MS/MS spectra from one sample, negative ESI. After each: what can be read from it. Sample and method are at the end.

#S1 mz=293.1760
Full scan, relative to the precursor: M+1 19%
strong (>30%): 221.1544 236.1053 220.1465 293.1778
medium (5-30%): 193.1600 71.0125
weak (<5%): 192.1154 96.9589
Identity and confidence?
Unassigned. RT = 12.2 min CE 30.

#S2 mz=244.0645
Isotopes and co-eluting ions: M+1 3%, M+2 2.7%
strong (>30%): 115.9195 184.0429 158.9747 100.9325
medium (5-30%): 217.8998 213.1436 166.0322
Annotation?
No annotation. RT = 11.7 min CE 30.

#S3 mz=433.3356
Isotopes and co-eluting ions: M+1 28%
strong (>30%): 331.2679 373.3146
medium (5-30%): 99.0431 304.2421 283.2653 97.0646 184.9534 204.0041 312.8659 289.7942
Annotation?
No confident match or formula. RT = 12.1 min CE 30.

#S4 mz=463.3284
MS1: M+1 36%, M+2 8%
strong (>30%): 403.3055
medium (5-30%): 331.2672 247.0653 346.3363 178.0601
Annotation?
The ion is C24H47O8-. Estimated probability 0.93. RT = 11.7 min CE 30.
Assigned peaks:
  403.3055 C22H43O6- (C2H4O2 lost)
Chance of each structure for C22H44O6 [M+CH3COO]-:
  2-hexadecoxy-6-(hydroxymethyl)oxane-3,4,5-triol, CCCCCCCCCCCCCCCCOC1OC(CO)C(O)C(O)C1O 0.22
  something else 0.78

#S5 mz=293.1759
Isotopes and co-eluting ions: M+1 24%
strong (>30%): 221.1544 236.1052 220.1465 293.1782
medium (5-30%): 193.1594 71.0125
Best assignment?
Not annotated. RT = 12.2 min CE 30.

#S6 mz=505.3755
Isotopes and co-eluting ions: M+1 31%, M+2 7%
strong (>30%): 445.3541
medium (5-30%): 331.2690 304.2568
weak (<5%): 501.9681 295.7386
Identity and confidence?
The ion is C27H53O8-. Estimated probability 0.95. RT = 12.3 min CE 30.
Assigned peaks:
  445.3541 C25H49O6- (C2H4O2 lost)

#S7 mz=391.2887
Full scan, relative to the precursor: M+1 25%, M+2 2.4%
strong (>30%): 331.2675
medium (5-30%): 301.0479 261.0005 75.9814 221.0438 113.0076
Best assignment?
No confident match or formula. RT = 12.0 min CE 30.

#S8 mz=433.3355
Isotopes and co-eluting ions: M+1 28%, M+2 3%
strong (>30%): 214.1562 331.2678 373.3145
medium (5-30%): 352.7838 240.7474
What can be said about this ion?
No annotation. RT = 12.5 min CE 30.

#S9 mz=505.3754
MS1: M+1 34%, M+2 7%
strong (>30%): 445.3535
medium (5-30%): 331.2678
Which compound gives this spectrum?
The ion is C27H53O8-. Estimated probability 0.91. RT = 12.6 min CE 30.
Assigned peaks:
  445.3535 C25H49O6- (C2H4O2 lost)

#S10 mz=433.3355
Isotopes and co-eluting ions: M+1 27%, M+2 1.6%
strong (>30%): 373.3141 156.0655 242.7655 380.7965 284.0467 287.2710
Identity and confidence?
No confident match or formula. RT = 11.7 min CE 30.

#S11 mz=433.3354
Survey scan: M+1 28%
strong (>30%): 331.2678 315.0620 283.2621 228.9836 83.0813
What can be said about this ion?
Unknown. RT = 11.9 min CE 30.

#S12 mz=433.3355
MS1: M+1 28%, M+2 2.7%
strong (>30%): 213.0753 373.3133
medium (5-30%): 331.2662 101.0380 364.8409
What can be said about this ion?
Unknown. RT = 12.5 min CE 30.

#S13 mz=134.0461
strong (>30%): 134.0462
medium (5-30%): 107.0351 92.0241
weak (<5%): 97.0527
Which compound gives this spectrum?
The ion is C4H8NO4-. Estimated probability 0.94. RT = 12.5 min CE 30.
Assigned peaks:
  107.0351 C3H7O4- (HCN lost)
  134.0462 precursor

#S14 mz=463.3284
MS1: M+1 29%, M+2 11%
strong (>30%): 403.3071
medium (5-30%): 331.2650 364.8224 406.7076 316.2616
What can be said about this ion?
The ion is C24H47O8-. Estimated probability 0.92. RT = 11.8 min CE 30.
Assigned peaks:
  331.2650 C22H35O2- (C2H12O6 lost)
  403.3071 C22H43O6- (C2H4O2 lost)

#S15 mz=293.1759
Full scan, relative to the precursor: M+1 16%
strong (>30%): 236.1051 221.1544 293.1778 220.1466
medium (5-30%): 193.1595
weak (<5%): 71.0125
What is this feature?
Not annotated. RT = 12.4 min CE 30.

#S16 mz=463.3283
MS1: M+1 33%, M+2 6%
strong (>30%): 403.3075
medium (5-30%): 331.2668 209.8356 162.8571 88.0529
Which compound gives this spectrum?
The ion is C24H47O8-. Estimated probability 0.93. RT = 12.1 min CE 30.
Assigned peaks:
  403.3075 C22H43O6- (C2H4O2 lost)

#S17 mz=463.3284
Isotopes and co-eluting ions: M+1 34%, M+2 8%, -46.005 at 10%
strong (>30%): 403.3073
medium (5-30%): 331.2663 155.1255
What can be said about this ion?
The ion is C24H47O8-. Estimated probability 0.91. RT = 12.3 min CE 30.
Assigned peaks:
  403.3073 C22H43O6- (C2H4O2 lost)

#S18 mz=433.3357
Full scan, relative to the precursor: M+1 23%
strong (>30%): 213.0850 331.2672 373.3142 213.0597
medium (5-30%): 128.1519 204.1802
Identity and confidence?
No annotation. RT = 12.2 min CE 30.

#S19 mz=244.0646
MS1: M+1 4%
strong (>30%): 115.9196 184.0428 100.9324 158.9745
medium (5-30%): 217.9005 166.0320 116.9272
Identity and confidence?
Unassigned. RT = 12.1 min CE 30.

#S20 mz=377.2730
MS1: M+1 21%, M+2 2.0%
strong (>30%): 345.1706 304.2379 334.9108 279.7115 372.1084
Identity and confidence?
Unassigned. RT = 12.5 min CE 30.

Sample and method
Species: Homo sapiens
Instrument: Thermo Q Exactive HF hybrid Orbitrap
Method: reversed phase C18, negative mode
Mass range: lowmz
Treatment: fatty acid supplementation
Genotype: wild type
Material: iPSC-derived cardiomyocytes
Time: 12 days
Study: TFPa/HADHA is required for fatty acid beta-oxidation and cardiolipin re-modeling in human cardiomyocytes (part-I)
